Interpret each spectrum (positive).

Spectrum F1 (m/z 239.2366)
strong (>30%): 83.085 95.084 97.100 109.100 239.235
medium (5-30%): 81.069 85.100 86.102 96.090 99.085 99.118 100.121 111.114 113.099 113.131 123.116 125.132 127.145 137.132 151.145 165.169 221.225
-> Ion formula C16H31O+; adduct and structure open. Likely class: Fatty Acyls. (p = 1.00). Elutes at 459 s.
Peak assignments: 81.069 C6H9+; 83.085 C6H11+; 85.100 C6H13+; 95.084 C7H11+; 97.100 C7H13+; 123.116 C9H15+; 125.132 C9H17+; 137.132 C10H17+; 221.225 C16H29+ loss of H2O; 239.235 C16H31O+ (precursor)

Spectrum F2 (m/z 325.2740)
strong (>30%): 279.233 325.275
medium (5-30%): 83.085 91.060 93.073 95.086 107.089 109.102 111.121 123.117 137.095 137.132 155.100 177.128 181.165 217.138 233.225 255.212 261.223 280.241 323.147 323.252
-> Ion formula C20H37O3+; adduct and structure open. (p = 0.94). Elutes at 460 s.
Peak assignments: 83.085 C6H11+; 95.086 C7H11+; 109.102 C8H13+; 123.117 C9H15+; 137.095 C9H13O+; 137.132 C10H17+; 177.128 C12H17O+; 233.225 C17H29+ loss of C3H8O3; 255.212 C19H27+ loss of CH10O3; 279.233 C18H31O2+ loss of C2H6O; 325.275 C20H37O3+ (precursor)

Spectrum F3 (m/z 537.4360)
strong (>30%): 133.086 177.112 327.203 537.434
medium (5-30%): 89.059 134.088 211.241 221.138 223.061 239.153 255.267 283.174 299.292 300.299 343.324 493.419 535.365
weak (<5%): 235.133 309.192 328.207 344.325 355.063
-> C29H61O8+; most likely C29H60O8 as [M+H]+. No structure assigned. (p = 0.94). Elutes at 461 s.
Peak assignments: 211.241 C15H31+; 235.133 C14H19O3+; 255.267 C17H35O+; 283.174 C12H27O7+; 299.292 C19H39O2+; 309.192 C14H29O7+; 327.203 C14H31O8+; 537.434 C29H61O8+ (precursor)
Candidates for C29H60O8 [M+H]+, with the chance of each: CCCCCCCCCCCCCCCOCCOCCOCCOCCOCCOCCOCCO, p=0.29; something else, p=0.71

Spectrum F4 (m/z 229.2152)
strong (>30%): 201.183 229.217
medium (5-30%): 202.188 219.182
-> C14H29O2+; most likely C14H28O2 as [M+H]+. No structure assigned. (p = 0.94). Elutes at 463 s.
Peak assignments: 201.183 C12H25O2+ loss of C2H4; 229.217 C14H29O2+ (precursor)
Candidates for C14H28O2 [M+H]+, with the chance of each: Ethyl dodecanoate, CCCCCCCCCCCC(=O)OCC, p=0.40; Myristic acid, CCCCCCCCCCCCCC(=O)O, p=0.04; something else, p=0.56

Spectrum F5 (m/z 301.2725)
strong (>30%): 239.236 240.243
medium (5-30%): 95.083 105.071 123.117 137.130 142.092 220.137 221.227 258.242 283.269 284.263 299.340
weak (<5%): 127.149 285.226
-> C18H37O3+; most likely C18H36O3 as [M+H]+. No structure assigned. (p = 0.93). Elutes at 464 s.
Peak assignments: 123.117 C9H15+; 127.149 C9H19+; 221.227 C16H29+ loss of C2H8O3; 239.236 C16H31O+ loss of C2H6O2

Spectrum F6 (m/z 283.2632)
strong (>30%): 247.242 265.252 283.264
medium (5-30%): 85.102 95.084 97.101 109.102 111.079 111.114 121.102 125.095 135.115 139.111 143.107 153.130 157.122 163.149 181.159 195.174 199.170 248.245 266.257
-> Ion formula C18H35O2+; adduct and structure open. (p = 1.00). Elutes at 465 s.
Peak assignments: 85.102 C6H13+; 95.084 C7H11+; 97.101 C7H13+; 109.102 C8H13+; 121.102 C9H13+; 125.095 C8H13O+; 139.111 C9H15O+; 143.107 C8H15O2+; 157.122 C9H17O2+; 181.159 C12H21O+; 195.174 C13H23O+ loss of C5H12O; 199.170 C12H23O2+ loss of C6H12; 247.242 C18H31+ loss of 2 H2O; 265.252 C18H33O+ loss of H2O; 283.264 C18H35O2+ (precursor)

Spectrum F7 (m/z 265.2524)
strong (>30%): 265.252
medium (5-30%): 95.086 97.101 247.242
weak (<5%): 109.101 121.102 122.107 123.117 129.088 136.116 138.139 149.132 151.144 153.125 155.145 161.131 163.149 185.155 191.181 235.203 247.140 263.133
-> Ion formula C18H33O+; adduct and structure open. (p = 1.00). Elutes at 466 s.
Peak assignments: 95.086 C7H11+; 97.101 C7H13+; 109.101 C8H13+; 121.102 C9H13+; 123.117 C9H15+; 149.132 C11H17+; 163.149 C12H19+; 247.242 C18H31+ loss of H2O; 265.252 C18H33O+ (precursor)

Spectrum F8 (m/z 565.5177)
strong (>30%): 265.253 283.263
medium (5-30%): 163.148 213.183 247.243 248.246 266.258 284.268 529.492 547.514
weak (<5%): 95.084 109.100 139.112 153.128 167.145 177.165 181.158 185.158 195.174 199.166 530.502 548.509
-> Ion formula C36H69O4+; adduct and structure open. Likely class: Fatty Acyls. (p = 1.00). Elutes at 467 s.
Peak assignments: 109.100 C8H13+; 139.112 C9H15O+; 163.148 C12H19+; 213.183 C13H25O2+; 247.243 C18H31+; 265.253 C18H33O+; 283.263 C18H35O2+

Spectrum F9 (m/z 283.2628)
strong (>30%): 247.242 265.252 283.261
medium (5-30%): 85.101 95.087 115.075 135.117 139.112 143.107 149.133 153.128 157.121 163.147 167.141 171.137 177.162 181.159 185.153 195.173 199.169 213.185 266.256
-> Ion formula C18H35O2+; adduct and structure open. (p = 1.00). Elutes at 468 s.
Peak assignments: 85.101 C6H13+; 95.087 C7H11+; 115.075 C6H11O2+; 135.117 C10H15+; 139.112 C9H15O+; 143.107 C8H15O2+; 149.133 C11H17+; 153.128 C10H17O+; 157.121 C9H17O2+; 171.137 C10H19O2+; 181.159 C12H21O+; 185.153 C11H21O2+ loss of C7H14; 195.173 C13H23O+ loss of C5H12O; 199.169 C12H23O2+ loss of C6H12; 213.185 C13H25O2+ loss of C5H10; 247.242 C18H31+ loss of 2 H2O; 265.252 C18H33O+ loss of H2O; 283.261 C18H35O2+ (precursor)

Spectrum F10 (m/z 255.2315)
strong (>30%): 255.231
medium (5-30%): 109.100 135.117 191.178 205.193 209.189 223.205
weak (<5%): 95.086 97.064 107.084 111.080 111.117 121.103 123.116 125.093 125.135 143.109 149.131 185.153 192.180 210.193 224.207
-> Ion formula C16H31O2+; adduct and structure open. Likely class: Fatty Acyls. (p = 1.00). Elutes at 472 s.
Peak assignments: 95.086 C7H11+; 97.064 C6H9O+; 107.084 C8H11+; 109.100 C8H13+; 111.080 C7H11O+; 111.117 C8H15+; 123.116 C9H15+; 135.117 C10H15+; 185.153 C11H21O2+ loss of C5H10; 191.178 C14H23+ loss of C2H8O2; 205.193 C15H25+ loss of CH6O2; 209.189 C14H25O+ loss of C2H6O; 223.205 C15H27O+ loss of CH4O; 255.231 C16H31O2+ (precursor)

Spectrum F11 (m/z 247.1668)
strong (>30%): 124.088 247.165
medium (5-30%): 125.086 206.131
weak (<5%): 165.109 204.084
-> Ion formula C12H19N6+; adduct and structure open. (p = 0.92). Elutes at 485 s.
Peak assignments: 124.088 C6H10N3+; 247.165 C12H19N6+ (precursor)

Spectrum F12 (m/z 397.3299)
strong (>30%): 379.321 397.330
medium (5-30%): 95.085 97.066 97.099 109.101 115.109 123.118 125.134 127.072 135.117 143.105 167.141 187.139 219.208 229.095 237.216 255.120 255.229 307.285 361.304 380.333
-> Ion formula C24H45O4+; adduct and structure open. (p = 0.91). Elutes at 486 s.
Peak assignments: 95.085 C7H11+; 97.066 C6H9O+; 109.101 C8H13+; 123.118 C9H15+; 125.134 C9H17+; 135.117 C10H15+; 255.229 C16H31O2+; 379.321 C24H43O3+ loss of H2O; 397.330 C24H45O4+ (precursor)
Candidates for C24H44O4 [M+H]+, with the chance of each: Rickiol E3, CC1CC(O)CC(O)CCCCCCCCCCCCCCCC=CC(=O)O1, p=0.07; Rickiol E2, CC(O)CC1CC(O)CCCCCCCCCCCCCCCC=CC(=O)O1, p=0.04; something else, p=0.89

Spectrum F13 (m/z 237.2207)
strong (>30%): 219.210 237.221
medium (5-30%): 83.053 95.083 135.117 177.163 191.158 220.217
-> Ion formula C16H29O+; adduct and structure open. (p = 1.00). Elutes at 489 s.
Peak assignments: 135.117 C10H15+; 177.163 C13H21+ loss of C3H8O; 219.210 C16H27+ loss of H2O; 237.221 C16H29O+ (precursor)

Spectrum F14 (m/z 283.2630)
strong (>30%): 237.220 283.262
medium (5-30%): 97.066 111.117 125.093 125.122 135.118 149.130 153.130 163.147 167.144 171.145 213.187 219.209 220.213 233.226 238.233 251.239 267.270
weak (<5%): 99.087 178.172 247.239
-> Ion formula C18H35O2+; adduct and structure open. (p = 0.96). Elutes at 500 s.
Peak assignments: 111.117 C8H15+; 135.118 C10H15+; 167.144 C11H19O+; 219.209 C16H27+ loss of C2H8O2; 233.226 C17H29+ loss of CH6O2; 237.220 C16H29O+ loss of C2H6O; 283.262 C18H35O2+ (precursor)

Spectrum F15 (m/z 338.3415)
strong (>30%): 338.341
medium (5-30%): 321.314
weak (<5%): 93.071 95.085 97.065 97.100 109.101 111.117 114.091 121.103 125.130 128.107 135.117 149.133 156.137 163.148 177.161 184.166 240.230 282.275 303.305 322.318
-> C22H44NO+; most likely C22H43NO as [M+H]+. No structure assigned. (p = 0.95). Elutes at 504 s.
Peak assignments: 95.085 C7H11+; 97.065 C6H9O+; 97.100 C7H13+; 109.101 C8H13+; 111.117 C8H15+; 114.091 C6H12NO+; 128.107 C7H14NO+; 135.117 C10H15+; 149.133 C11H17+; 156.137 C9H18NO+; 163.148 C12H19+; 303.305 C22H39+ loss of H2O + NH3; 321.314 C22H41O+ loss of NH3; 338.341 C22H44NO+ (precursor)

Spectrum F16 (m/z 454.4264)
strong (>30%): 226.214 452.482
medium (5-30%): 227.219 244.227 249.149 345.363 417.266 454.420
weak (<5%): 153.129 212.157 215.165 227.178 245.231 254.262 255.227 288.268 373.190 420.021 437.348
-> C28H56NO3+; most likely C28H55NO3 as [M+H]+. No structure assigned. Likely class: Fatty Acyls. (p = 0.95). Elutes at 551 s.
Peak assignments: 226.214 C14H28NO+; 244.227 C14H30NO2+; 454.420 C28H56NO3+ (precursor)
Candidates for C28H55NO3 [M+H]+, with the chance of each: CCCCCCCCCCCCCC(=O)OCCNC(=O)CCCCCCCCCCC (in silico), p=0.16; N-dodecanoyl-N-(2-hydroxyethyl)tetradecanamide, CCCCCCCCCCCCCC(=O)N(CCO)C(=O)CCCCCCCCCCC, p=0.04; something else, p=0.80

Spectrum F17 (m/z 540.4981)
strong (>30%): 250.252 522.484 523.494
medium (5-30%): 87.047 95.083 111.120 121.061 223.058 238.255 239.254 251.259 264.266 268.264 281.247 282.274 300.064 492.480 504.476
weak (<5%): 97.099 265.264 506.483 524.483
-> Ion formula C33H66NO4+; adduct and structure open. (p = 1.00). Elutes at 557 s.
Peak assignments: 250.252 C17H32N+; 264.266 C18H34N+; 268.264 C17H34NO+; 281.247 C18H33O2+; 492.480 C32H62NO2+ loss of CH4O2; 504.476 C33H62NO2+ loss of 2 H2O; 522.484 C33H64NO3+ loss of H2O

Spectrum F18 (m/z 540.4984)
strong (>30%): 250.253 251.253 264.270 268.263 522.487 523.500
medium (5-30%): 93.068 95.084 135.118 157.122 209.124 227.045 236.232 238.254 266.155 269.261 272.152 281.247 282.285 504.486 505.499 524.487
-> Ion formula C33H66NO4+; adduct and structure open. (p = 1.00). Elutes at 558 s.
Peak assignments: 95.084 C7H11+; 135.118 C10H15+; 157.122 C9H17O2+; 238.254 C16H32N+; 250.253 C17H32N+; 264.270 C18H34N+; 268.263 C17H34NO+; 281.247 C18H33O2+; 522.487 C33H64NO3+ loss of H2O

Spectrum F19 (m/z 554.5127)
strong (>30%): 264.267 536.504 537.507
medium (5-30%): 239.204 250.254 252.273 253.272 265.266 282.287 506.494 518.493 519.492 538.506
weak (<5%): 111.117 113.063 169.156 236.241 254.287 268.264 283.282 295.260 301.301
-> C34H68NO4+; most likely C34H67NO4 as [M+H]+. No structure assigned. Likely class: Organooxygen compounds. (p = 0.96). Elutes at 572 s.
Peak assignments: 111.117 C8H15+; 250.254 C17H32N+; 264.267 C18H34N+; 268.264 C17H34NO+; 506.494 C33H64NO2+ loss of CH4O2; 518.493 C34H64NO2+ loss of 2 H2O; 536.504 C34H66NO3+ loss of H2O

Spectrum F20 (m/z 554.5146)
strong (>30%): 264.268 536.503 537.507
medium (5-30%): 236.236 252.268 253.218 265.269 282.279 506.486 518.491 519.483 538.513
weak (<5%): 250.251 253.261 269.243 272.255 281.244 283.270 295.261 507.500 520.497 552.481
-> C34H68NO4+; most likely C34H67NO4 as [M+H]+. No structure assigned. Likely class: Organooxygen compounds. (p = 0.97). Elutes at 574 s.
Peak assignments: 236.236 C16H30N+; 252.268 C17H34N+; 264.268 C18H34N+; 282.279 C18H36NO+; 518.491 C34H64NO2+ loss of 2 H2O; 536.503 C34H66NO3+ loss of H2O

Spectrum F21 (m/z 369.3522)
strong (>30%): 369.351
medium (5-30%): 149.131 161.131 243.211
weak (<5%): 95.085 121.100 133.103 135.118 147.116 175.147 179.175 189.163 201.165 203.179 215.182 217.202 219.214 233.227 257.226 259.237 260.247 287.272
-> Ion formula C27H45+; adduct and structure open. (p = 1.00). Elutes at 576 s.
Peak assignments: 95.085 C7H11+; 135.118 C10H15+; 147.116 C11H15+; 149.131 C11H17+; 161.131 C12H17+; 175.147 C13H19+; 189.163 C14H21+; 201.165 C15H21+; 203.179 C15H23+; 233.227 C17H29+; 243.211 C18H27+; 257.226 C19H29+; 287.272 C21H35+ loss of C6H10; 369.351 C27H45+ (precursor)

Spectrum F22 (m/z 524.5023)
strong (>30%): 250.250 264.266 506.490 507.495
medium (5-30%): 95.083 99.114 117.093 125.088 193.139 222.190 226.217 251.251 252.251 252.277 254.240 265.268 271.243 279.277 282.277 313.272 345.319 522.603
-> Head-group and chain ions give ceramide: Cer 18:1;O2/15:0, C33H65NO3, [M+H]+. Elutes at 580 s.
Peak assignments: 226.217 C14H28NO+; 271.243 C20H31+; 282.277 C18H36NO+; 313.272 C19H37O3+; 506.490 C33H64NO2+ loss of H2O

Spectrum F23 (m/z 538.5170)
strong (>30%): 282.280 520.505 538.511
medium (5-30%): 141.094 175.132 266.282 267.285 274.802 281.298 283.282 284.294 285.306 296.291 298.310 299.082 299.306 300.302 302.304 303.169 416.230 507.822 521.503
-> Ion formula C34H68NO3+; adduct and structure open. (p = 0.95). Elutes at 584 s.
Peak assignments: 175.132 C9H19O3+; 266.282 C18H36N+; 282.280 C18H36NO+; 284.294 C18H38NO+; 298.310 C19H40NO+; 302.304 C18H40NO2+; 520.505 C34H66NO2+ loss of H2O

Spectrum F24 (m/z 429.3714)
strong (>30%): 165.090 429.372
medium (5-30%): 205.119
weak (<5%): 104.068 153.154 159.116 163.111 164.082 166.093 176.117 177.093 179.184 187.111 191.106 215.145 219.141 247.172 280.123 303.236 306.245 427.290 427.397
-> Ion formula C29H49O2+; adduct and structure open. (p = 0.98). Elutes at 585 s.
Peak assignments: 159.116 C12H15+; 163.111 C11H15O+; 165.090 C10H13O2+; 187.111 C13H15O+; 191.106 C12H15O2+; 429.372 C29H49O2+ (precursor)

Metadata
Source: Homo sapiens
MS platform: maXis
Preparation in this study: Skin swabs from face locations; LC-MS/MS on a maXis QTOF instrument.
Sample: material: facial skin swab; treatment: Colgate facial cleanser; time: day 1, 24 hours after first use
Study: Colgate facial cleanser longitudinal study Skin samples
Tags: Facial cleanser, skin, temporal
